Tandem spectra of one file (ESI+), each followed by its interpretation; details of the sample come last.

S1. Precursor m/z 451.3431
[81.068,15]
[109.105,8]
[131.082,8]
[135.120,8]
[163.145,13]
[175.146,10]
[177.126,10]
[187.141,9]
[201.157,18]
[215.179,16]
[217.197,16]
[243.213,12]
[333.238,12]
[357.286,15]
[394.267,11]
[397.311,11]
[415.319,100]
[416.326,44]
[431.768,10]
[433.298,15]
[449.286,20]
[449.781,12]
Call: Ion formula C27H47O5+; adduct and structure open. Class: Steroids and steroid derivatives. Elutes at 6.8 min.
Peak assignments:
  416.326 C27H44O3+•
  415.319 C27H43O3+ (loss of 2 H2O)
  397.311 C27H41O2+ (loss of 3 H2O)
  215.179 C16H23+
  177.126 C12H17O+

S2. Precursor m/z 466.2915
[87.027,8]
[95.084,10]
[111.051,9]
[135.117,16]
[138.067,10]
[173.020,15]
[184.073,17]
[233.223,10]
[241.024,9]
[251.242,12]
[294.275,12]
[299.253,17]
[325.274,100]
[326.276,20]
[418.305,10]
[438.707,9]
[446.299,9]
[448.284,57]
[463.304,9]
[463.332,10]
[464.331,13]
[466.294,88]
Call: The ion is best explained as C22H45NO7P+. Elutes at 7.3 min.
Peak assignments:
  466.294 C22H45NO7P+ precursor
  325.274 C20H37O3+
  184.073 C5H15NO4P+
  173.020 C3H10O6P+
  135.117 C10H15+

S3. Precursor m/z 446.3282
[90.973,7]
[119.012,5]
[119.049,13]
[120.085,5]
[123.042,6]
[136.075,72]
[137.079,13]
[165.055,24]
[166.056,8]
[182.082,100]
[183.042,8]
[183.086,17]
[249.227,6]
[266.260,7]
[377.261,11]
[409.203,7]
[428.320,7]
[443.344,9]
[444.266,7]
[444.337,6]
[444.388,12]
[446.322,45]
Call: Ion formula C27H44NO4+; adduct and structure open. Class: Carboxylic acids and derivatives. Elutes at 9.4 min.
Peak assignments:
  446.322 C27H44NO4+ precursor
  182.082 C9H12NO3+
  165.055 C9H9O3+
  136.075 C8H10NO+
  119.049 C8H7O+

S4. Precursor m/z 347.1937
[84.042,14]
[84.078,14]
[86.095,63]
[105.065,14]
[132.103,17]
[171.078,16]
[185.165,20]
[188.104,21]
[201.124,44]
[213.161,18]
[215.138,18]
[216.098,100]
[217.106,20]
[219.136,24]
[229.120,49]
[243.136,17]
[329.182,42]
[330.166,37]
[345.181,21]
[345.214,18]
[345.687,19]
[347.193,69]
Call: Ion C14H27N4O6+, likely [M+H]+ of C14H26N4O6; structure open. Elutes at 1.8 min.
Peak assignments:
  347.193 C14H27N4O6+ precursor
  330.166 C14H24N3O6+ (loss of NH3)
  329.182 C14H25N4O5+ (loss of H2O)
  229.120 C13H15N3O+•
  219.136 C12H17N3O+•
  217.106 C10H17O5+
  215.138 C10H19N2O3+
  185.165 C10H21N2O+
  171.078 C10H9N3+•
  105.065 C3H9N2O2+

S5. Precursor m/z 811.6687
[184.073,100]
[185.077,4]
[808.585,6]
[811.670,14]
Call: Level 3: SM 42:3;O2 | C47H91N2O6P | [M+H]+. Sum composition; the individual chains are not resolved. Elutes at 11.0 min.
Peak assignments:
  811.670 C47H92N2O6P+ precursor
  184.073 C5H15NO4P+

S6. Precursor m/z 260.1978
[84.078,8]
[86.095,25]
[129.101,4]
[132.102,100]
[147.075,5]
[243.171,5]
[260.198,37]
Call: Ion C12H26N3O3+, likely [M+H]+ of C12H25N3O3; structure open. Class: Carboxylic acids and derivatives. Elutes at 0.5 min.
Peak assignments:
  260.198 C12H26N3O3+ precursor
  243.171 C12H23N2O3+ (loss of NH3)
  147.075 C5H11N2O3+
  132.102 C6H14NO2+
  129.101 C6H13N2O+

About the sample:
Source: Mus musculus
Instrument: maXis
Study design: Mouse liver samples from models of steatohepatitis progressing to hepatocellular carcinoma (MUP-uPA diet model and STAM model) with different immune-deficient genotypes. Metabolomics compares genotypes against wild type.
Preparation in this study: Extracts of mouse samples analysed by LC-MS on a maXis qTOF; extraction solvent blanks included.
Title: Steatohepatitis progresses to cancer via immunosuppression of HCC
